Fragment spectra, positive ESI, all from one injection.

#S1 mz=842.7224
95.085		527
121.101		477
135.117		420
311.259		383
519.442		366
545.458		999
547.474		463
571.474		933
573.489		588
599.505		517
Lipid: TG 50:5 (C53H92O6, [M+NH4]+). RT 26.4 min.
Assigned peaks: 599.505 = C39H67O4+; 573.489 = C37H65O4+; 571.474 = C37H63O4+; 547.474 = C35H63O4+; 545.458 = C35H61O4+; 519.442 = C33H59O4+; 311.259 = C19H35O3+; 135.117 = C10H15+; 121.101 = C9H13+; 95.085 = C7H11+

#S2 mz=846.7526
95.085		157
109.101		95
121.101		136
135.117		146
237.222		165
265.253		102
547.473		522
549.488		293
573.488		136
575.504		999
[M+NH4]+ of TG 50:3, C53H96O6 (rule-based lipid annotation). RT 27.3 min.
Assigned peaks: 575.504 = C37H67O4+; 573.488 = C37H65O4+; 549.488 = C35H65O4+; 547.473 = C35H63O4+; 265.253 = C18H33O+; 237.222 = C16H29O+; 135.117 = C10H15+; 121.101 = C9H13+; 109.101 = C8H13+; 95.085 = C7H11+

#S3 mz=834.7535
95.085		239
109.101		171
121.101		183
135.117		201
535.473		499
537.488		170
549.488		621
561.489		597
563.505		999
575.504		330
Lipid: TG 49:2 (C52H96O6, [M+NH4]+). RT 27.6 min.
Assigned peaks: 575.504 = C37H67O4+; 563.505 = C36H67O4+; 561.489 = C36H65O4+; 549.488 = C35H65O4+; 537.488 = C34H65O4+; 535.473 = C34H63O4+; 135.117 = C10H15+; 121.101 = C9H13+; 109.101 = C8H13+; 95.085 = C7H11+

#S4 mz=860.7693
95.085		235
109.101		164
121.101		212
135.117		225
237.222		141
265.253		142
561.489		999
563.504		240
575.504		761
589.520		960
triacylglycerol; TG 51:3; C54H98O6; [M+NH4]+. RT 27.5 min.
Assigned peaks: 589.520 = C38H69O4+; 575.504 = C37H67O4+; 563.504 = C36H67O4+; 561.489 = C36H65O4+; 265.253 = C18H33O+; 237.222 = C16H29O+; 135.117 = C10H15+; 121.101 = C9H13+; 109.101 = C8H13+; 95.085 = C7H11+

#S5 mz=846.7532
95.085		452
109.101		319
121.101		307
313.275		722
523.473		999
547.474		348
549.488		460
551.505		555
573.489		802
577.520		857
Level 3: TG 50:3 | C53H96O6 | [M+NH4]+. Only the total of carbons and double bonds is known. RT 27.6 min.
Assigned peaks: 577.520 = C37H69O4+; 573.489 = C37H65O4+; 551.505 = C35H67O4+; 549.488 = C35H65O4+; 547.474 = C35H63O4+; 523.473 = C33H63O4+; 313.275 = C19H37O3+; 121.101 = C9H13+; 109.101 = C8H13+; 95.085 = C7H11+

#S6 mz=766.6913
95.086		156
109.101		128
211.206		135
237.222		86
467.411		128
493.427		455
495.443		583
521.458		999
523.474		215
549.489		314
[M+NH4]+ of TG 44:1, C47H88O6 (rule-based lipid annotation). Sum composition; the individual chains are not resolved. RT 26.7 min.
Assigned peaks: 549.489 = C35H65O4+; 523.474 = C33H63O4+; 521.458 = C33H61O4+; 495.443 = C31H59O4+; 493.427 = C31H57O4+; 467.411 = C29H55O4+; 237.222 = C16H29O+; 211.206 = C14H27O+; 109.101 = C8H13+; 95.086 = C7H11+

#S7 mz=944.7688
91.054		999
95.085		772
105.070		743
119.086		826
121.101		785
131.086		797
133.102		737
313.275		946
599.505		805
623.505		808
Ion C61H102NO6+, likely [M+NH4]+ of C61H98O6; structure open. Likely class: Glycerolipids. Estimated probability 0.99. RT 26.9 min.
Assigned peaks: 623.505 = C41H67O4+; 599.505 = C39H67O4+; 313.275 = C19H37O3+; 133.102 = C10H13+; 131.086 = C10H11+; 121.101 = C9H13+; 119.086 = C9H11+; 105.070 = C8H9+; 95.085 = C7H11+; 91.054 = C7H7+

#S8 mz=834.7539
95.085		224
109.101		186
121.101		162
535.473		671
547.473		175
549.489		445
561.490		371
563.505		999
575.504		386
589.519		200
[M+NH4]+ of TG 49:2, C52H96O6 (rule-based lipid annotation). Only the total of carbons and double bonds is known. RT 27.5 min.
Assigned peaks: 589.519 = C38H69O4+; 575.504 = C37H67O4+; 563.505 = C36H67O4+; 561.490 = C36H65O4+; 549.489 = C35H65O4+; 547.473 = C35H63O4+; 535.473 = C34H63O4+; 121.101 = C9H13+; 109.101 = C8H13+; 95.085 = C7H11+

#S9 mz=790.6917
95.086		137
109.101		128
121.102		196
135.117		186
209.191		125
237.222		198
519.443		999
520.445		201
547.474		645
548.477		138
[M+NH4]+ of TG 46:3, C49H88O6 (rule-based lipid annotation). RT 26.1 min.
Assigned peaks: 547.474 = C35H63O4+; 519.443 = C33H59O4+; 237.222 = C16H29O+; 209.191 = C14H25O+; 135.117 = C10H15+; 121.102 = C9H13+; 109.101 = C8H13+; 95.086 = C7H11+

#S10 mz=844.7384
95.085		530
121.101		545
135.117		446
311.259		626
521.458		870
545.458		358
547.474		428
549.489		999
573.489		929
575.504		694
Lipid: TG 50:4 (C53H94O6, [M+NH4]+). RT 27.1 min.
Assigned peaks: 575.504 = C37H67O4+; 573.489 = C37H65O4+; 549.489 = C35H65O4+; 547.474 = C35H63O4+; 545.458 = C35H61O4+; 521.458 = C33H61O4+; 311.259 = C19H35O3+; 135.117 = C10H15+; 121.101 = C9H13+; 95.085 = C7H11+

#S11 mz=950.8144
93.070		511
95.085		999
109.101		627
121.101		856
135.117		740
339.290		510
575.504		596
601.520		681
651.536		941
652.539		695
Lipid: TG 58:7 (C61H104O6, [M+NH4]+). RT 27.6 min.
Assigned peaks: 651.536 = C43H71O4+; 601.520 = C39H69O4+; 575.504 = C37H67O4+; 339.290 = C21H39O3+; 135.117 = C10H15+; 121.101 = C9H13+; 109.101 = C8H13+; 95.085 = C7H11+; 93.070 = C7H9+

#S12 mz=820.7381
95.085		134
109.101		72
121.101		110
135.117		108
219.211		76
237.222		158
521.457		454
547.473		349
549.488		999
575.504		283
Lipid: TG 48:2 (C51H94O6, [M+NH4]+). Only the total of carbons and double bonds is known. RT 27.2 min.
Assigned peaks: 575.504 = C37H67O4+; 549.488 = C35H65O4+; 547.473 = C35H63O4+; 521.457 = C33H61O4+; 237.222 = C16H29O+; 219.211 = C16H27+; 135.117 = C10H15+; 121.101 = C9H13+; 109.101 = C8H13+; 95.085 = C7H11+

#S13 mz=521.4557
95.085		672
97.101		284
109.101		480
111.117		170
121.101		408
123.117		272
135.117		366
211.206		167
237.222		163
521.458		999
The ion is C33H61O4+. Likely class: Glycerolipids. Estimated probability 1.00. RT 26.8 min.
Assigned peaks: 521.458 = C33H61O4+ (precursor); 237.222 = C16H29O+; 211.206 = C14H27O+; 135.117 = C10H15+; 123.117 = C9H15+; 121.101 = C9H13+; 111.117 = C8H15+; 109.101 = C8H13+; 97.101 = C7H13+; 95.085 = C7H11+

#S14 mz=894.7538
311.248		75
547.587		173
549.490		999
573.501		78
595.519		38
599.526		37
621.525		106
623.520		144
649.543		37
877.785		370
Ion C57H100NO6+, likely [M+NH4]+ of C57H96O6; structure open. Likely class: Glycerolipids. Estimated probability 0.90. RT 26.9 min.
Assigned peaks: 621.525 = C42H69O3+; 549.490 = C35H65O4+

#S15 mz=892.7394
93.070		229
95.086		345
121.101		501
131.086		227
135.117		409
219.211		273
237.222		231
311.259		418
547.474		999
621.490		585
Level 3: TG 54:8 | C57H94O6 | [M+NH4]+. RT 26.6 min.
Assigned peaks: 621.490 = C41H65O4+; 547.474 = C35H63O4+; 311.259 = C19H35O3+; 237.222 = C16H29O+; 219.211 = C16H27+; 135.117 = C10H15+; 131.086 = C10H11+; 121.101 = C9H13+; 95.086 = C7H11+; 93.070 = C7H9+

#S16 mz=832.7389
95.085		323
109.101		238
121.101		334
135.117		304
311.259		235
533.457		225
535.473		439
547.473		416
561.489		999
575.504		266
triacylglycerol; TG 49:3; C52H94O6; [M+NH4]+. RT 27.2 min.
Assigned peaks: 575.504 = C37H67O4+; 561.489 = C36H65O4+; 547.473 = C35H63O4+; 535.473 = C34H63O4+; 533.457 = C34H61O4+; 311.259 = C19H35O3+; 135.117 = C10H15+; 121.101 = C9H13+; 109.101 = C8H13+; 95.085 = C7H11+

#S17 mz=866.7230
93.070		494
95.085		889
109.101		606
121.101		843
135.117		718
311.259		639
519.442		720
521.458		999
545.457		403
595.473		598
triacylglycerol; TG 52:7; C55H92O6; [M+NH4]+. Only the total of carbons and double bonds is known. RT 26.3 min.
Assigned peaks: 595.473 = C39H63O4+; 545.457 = C35H61O4+; 521.458 = C33H61O4+; 519.442 = C33H59O4+; 311.259 = C19H35O3+; 135.117 = C10H15+; 121.101 = C9H13+; 109.101 = C8H13+; 95.085 = C7H11+; 93.070 = C7H9+

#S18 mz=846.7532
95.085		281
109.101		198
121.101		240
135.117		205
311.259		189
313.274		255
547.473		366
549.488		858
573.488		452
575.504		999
[M+NH4]+ of TG 50:3, C53H96O6 (rule-based lipid annotation). RT 27.5 min.
Assigned peaks: 575.504 = C37H67O4+; 573.488 = C37H65O4+; 549.488 = C35H65O4+; 547.473 = C35H63O4+; 313.274 = C19H37O3+; 311.259 = C19H35O3+; 135.117 = C10H15+; 121.101 = C9H13+; 109.101 = C8H13+; 95.085 = C7H11+

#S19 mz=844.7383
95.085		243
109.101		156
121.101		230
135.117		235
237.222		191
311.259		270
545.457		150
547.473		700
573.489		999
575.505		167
[M+NH4]+ of TG 50:4, C53H94O6 (rule-based lipid annotation). Sum composition; the individual chains are not resolved. RT 26.9 min.
Assigned peaks: 575.505 = C37H67O4+; 573.489 = C37H65O4+; 547.473 = C35H63O4+; 545.457 = C35H61O4+; 311.259 = C19H35O3+; 237.222 = C16H29O+; 135.117 = C10H15+; 121.101 = C9H13+; 109.101 = C8H13+; 95.085 = C7H11+

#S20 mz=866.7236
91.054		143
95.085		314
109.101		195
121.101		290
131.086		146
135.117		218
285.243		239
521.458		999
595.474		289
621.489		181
Level 3: TG 52:7 | C55H92O6 | [M+NH4]+. RT 26.5 min.
Assigned peaks: 621.489 = C41H65O4+; 595.474 = C39H63O4+; 521.458 = C33H61O4+; 285.243 = C17H33O3+; 135.117 = C10H15+; 131.086 = C10H11+; 121.101 = C9H13+; 109.101 = C8H13+; 95.085 = C7H11+; 91.054 = C7H7+

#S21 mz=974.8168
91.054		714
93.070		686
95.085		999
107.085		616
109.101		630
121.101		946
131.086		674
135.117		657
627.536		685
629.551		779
[M+NH4]+ of TG 60:9, C63H104O6 (rule-based lipid annotation). RT 27.5 min.
Assigned peaks: 629.551 = C41H73O4+; 627.536 = C41H71O4+; 135.117 = C10H15+; 131.086 = C10H11+; 121.101 = C9H13+; 109.101 = C8H13+; 107.085 = C8H11+; 95.085 = C7H11+; 93.070 = C7H9+; 91.054 = C7H7+

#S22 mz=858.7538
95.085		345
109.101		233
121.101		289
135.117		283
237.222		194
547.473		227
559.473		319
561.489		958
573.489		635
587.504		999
Level 3: TG 51:4 | C54H96O6 | [M+NH4]+. Only the total of carbons and double bonds is known. RT 27.1 min.
Assigned peaks: 587.504 = C38H67O4+; 573.489 = C37H65O4+; 561.489 = C36H65O4+; 559.473 = C36H63O4+; 547.473 = C35H63O4+; 237.222 = C16H29O+; 135.117 = C10H15+; 121.101 = C9H13+; 109.101 = C8H13+; 95.085 = C7H11+

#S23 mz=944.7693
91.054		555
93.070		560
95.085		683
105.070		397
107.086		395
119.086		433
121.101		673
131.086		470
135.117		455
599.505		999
triacylglycerol; TG 58:10; C61H98O6; [M+NH4]+. RT 26.7 min.
Assigned peaks: 599.505 = C39H67O4+; 135.117 = C10H15+; 131.086 = C10H11+; 121.101 = C9H13+; 119.086 = C9H11+; 107.086 = C8H11+; 105.070 = C8H9+; 95.085 = C7H11+; 93.070 = C7H9+; 91.054 = C7H7+

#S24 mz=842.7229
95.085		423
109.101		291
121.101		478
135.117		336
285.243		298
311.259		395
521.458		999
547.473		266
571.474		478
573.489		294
Level 3: TG 50:5 | C53H92O6 | [M+NH4]+. RT 26.7 min.
Assigned peaks: 573.489 = C37H65O4+; 571.474 = C37H63O4+; 547.473 = C35H63O4+; 521.458 = C33H61O4+; 311.259 = C19H35O3+; 285.243 = C17H33O3+; 135.117 = C10H15+; 121.101 = C9H13+; 109.101 = C8H13+; 95.085 = C7H11+

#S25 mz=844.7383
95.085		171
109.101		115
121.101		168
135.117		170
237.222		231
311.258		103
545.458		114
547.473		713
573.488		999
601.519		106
triacylglycerol; TG 50:4; C53H94O6; [M+NH4]+. RT 26.8 min.
Assigned peaks: 601.519 = C39H69O4+; 573.488 = C37H65O4+; 547.473 = C35H63O4+; 545.458 = C35H61O4+; 311.258 = C19H35O3+; 237.222 = C16H29O+; 135.117 = C10H15+; 121.101 = C9H13+; 109.101 = C8H13+; 95.085 = C7H11+

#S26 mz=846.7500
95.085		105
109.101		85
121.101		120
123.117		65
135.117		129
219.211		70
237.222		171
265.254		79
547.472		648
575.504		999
[M+NH4]+ of TG 50:3, C53H96O6 (rule-based lipid annotation). RT 27.2 min.
Assigned peaks: 575.504 = C37H67O4+; 547.472 = C35H63O4+; 265.254 = C18H33O+; 237.222 = C16H29O+; 219.211 = C16H27+; 135.117 = C10H15+; 123.117 = C9H15+; 121.101 = C9H13+; 109.101 = C8H13+; 95.085 = C7H11+

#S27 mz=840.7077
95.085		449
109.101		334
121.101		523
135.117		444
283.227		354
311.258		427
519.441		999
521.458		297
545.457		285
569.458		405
triacylglycerol; TG 50:6; C53H90O6; [M+NH4]+. RT 26.2 min.
Assigned peaks: 569.458 = C37H61O4+; 545.457 = C35H61O4+; 521.458 = C33H61O4+; 519.441 = C33H59O4+; 311.258 = C19H35O3+; 283.227 = C17H31O3+; 135.117 = C10H15+; 121.101 = C9H13+; 109.101 = C8H13+; 95.085 = C7H11+

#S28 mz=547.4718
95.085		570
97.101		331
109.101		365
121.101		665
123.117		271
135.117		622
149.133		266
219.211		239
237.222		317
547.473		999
The ion is C35H63O4+. Likely class: Glycerolipids. Estimated probability 0.97. RT 26.7 min.
Assigned peaks: 547.473 = C35H63O4+ (precursor); 237.222 = C16H29O+; 219.211 = C16H27+; 149.133 = C11H17+; 135.117 = C10H15+; 123.117 = C9H15+; 121.101 = C9H13+; 109.101 = C8H13+; 97.101 = C7H13+; 95.085 = C7H11+

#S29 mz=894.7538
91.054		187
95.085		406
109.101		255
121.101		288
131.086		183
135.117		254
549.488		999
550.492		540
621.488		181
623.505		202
Lipid: TG 54:7 (C57H96O6, [M+NH4]+). Sum composition; the individual chains are not resolved. RT 26.9 min.
Assigned peaks: 623.505 = C41H67O4+; 621.488 = C41H65O4+; 549.488 = C35H65O4+; 135.117 = C10H15+; 131.086 = C10H11+; 121.101 = C9H13+; 109.101 = C8H13+; 95.085 = C7H11+; 91.054 = C7H7+

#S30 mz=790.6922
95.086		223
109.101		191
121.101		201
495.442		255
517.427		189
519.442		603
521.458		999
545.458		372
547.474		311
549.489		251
[M+NH4]+ of TG 46:3, C49H88O6 (rule-based lipid annotation). RT 26.5 min.
Assigned peaks: 549.489 = C35H65O4+; 547.474 = C35H63O4+; 545.458 = C35H61O4+; 521.458 = C33H61O4+; 519.442 = C33H59O4+; 517.427 = C33H57O4+; 495.442 = C31H59O4+; 121.101 = C9H13+; 109.101 = C8H13+; 95.086 = C7H11+

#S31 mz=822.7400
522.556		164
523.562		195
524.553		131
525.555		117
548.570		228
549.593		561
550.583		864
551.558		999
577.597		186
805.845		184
No annotation. RT 27.4 min.

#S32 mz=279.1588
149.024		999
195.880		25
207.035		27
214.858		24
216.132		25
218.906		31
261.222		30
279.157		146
Ion C16H23O4+, likely [M+H]+ of C16H22O4; structure open. Likely class: Benzene and substituted derivatives. Estimated probability 0.95. RT 25.8 min.
Assigned peaks: 279.157 = C16H23O4+ (precursor); 149.024 = C8H5O3+ loss of C8H18O
Chance of each structure for C16H22O4 [M+H]+: Dibutyl phthalate, CCCCOC(=O)c1ccccc1C(=O)OCCCC 0.29; Diisobutyl phthalate, CC(C)COC(=O)c1ccccc1C(=O)OCC(C)C 0.08; Octyl hydrogen phthalate, CCCCCCCCOC(=O)c1ccccc1C(=O)O 0.07; other 0.56

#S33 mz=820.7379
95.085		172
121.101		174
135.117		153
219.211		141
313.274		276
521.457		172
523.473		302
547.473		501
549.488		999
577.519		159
triacylglycerol; TG 48:2; C51H94O6; [M+NH4]+. RT 27.5 min.
Assigned peaks: 577.519 = C37H69O4+; 549.488 = C35H65O4+; 547.473 = C35H63O4+; 523.473 = C33H63O4+; 521.457 = C33H61O4+; 313.274 = C19H37O3+; 219.211 = C16H27+; 135.117 = C10H15+; 121.101 = C9H13+; 95.085 = C7H11+

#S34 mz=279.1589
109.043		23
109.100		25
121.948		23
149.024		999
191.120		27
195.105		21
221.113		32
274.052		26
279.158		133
Ion C16H23O4+, likely [M+H]+ of C16H22O4; structure open. Likely class: Benzene and substituted derivatives. Estimated probability 0.96. RT 26.0 min.
Assigned peaks: 279.158 = C16H23O4+ (precursor); 149.024 = C8H5O3+ loss of C8H18O
Chance of each structure for C16H22O4 [M+H]+: Dibutyl phthalate, CCCCOC(=O)c1ccccc1C(=O)OCCCC 0.46; Diisobutyl phthalate, CC(C)COC(=O)c1ccccc1C(=O)OCC(C)C 0.07; MEHP, CCCCC(CC)COC(=O)c1ccccc1C(=O)O 0.05; Octyl hydrogen phthalate, CCCCCCCCOC(=O)c1ccccc1C(=O)O 0.05; other 0.37

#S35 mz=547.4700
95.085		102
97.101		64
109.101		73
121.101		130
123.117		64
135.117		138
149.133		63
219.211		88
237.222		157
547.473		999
The ion is C35H63O4+. Likely class: Glycerolipids. Estimated probability 0.97. RT 27.3 min.
Assigned peaks: 547.473 = C35H63O4+ (precursor); 237.222 = C16H29O+; 219.211 = C16H27+; 149.133 = C11H17+; 135.117 = C10H15+; 123.117 = C9H15+; 121.101 = C9H13+; 109.101 = C8H13+; 97.101 = C7H13+; 95.085 = C7H11+

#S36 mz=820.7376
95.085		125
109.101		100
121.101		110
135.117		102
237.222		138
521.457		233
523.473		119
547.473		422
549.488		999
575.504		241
[M+NH4]+ of TG 48:2, C51H94O6 (rule-based lipid annotation). RT 27.3 min.
Assigned peaks: 575.504 = C37H67O4+; 549.488 = C35H65O4+; 547.473 = C35H63O4+; 523.473 = C33H63O4+; 521.457 = C33H61O4+; 237.222 = C16H29O+; 135.117 = C10H15+; 121.101 = C9H13+; 109.101 = C8H13+; 95.085 = C7H11+

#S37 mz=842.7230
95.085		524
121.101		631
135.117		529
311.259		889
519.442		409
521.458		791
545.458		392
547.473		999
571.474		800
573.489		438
Level 3: TG 50:5 | C53H92O6 | [M+NH4]+. RT 26.6 min.
Assigned peaks: 573.489 = C37H65O4+; 571.474 = C37H63O4+; 547.473 = C35H63O4+; 545.458 = C35H61O4+; 521.458 = C33H61O4+; 519.442 = C33H59O4+; 311.259 = C19H35O3+; 135.117 = C10H15+; 121.101 = C9H13+; 95.085 = C7H11+

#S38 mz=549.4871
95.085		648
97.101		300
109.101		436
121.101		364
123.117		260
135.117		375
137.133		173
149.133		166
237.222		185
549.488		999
The ion is C35H65O4+. Likely class: Glycerolipids. Estimated probability 0.99. RT 27.3 min.
Assigned peaks: 549.488 = C35H65O4+ (precursor); 237.222 = C16H29O+; 149.133 = C11H17+; 137.133 = C10H17+; 135.117 = C10H15+; 123.117 = C9H15+; 121.101 = C9H13+; 109.101 = C8H13+; 97.101 = C7H13+; 95.085 = C7H11+

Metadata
Source: Homo sapiens
Mass spectrometer: LTQ Orbitrap Velos
Time: 8 h
Treatment: mock infection (no virus)
Extract: chloroform/methanol lipid phase (MPLEx)
Material: hepatocarcinoma cell line cells
Method: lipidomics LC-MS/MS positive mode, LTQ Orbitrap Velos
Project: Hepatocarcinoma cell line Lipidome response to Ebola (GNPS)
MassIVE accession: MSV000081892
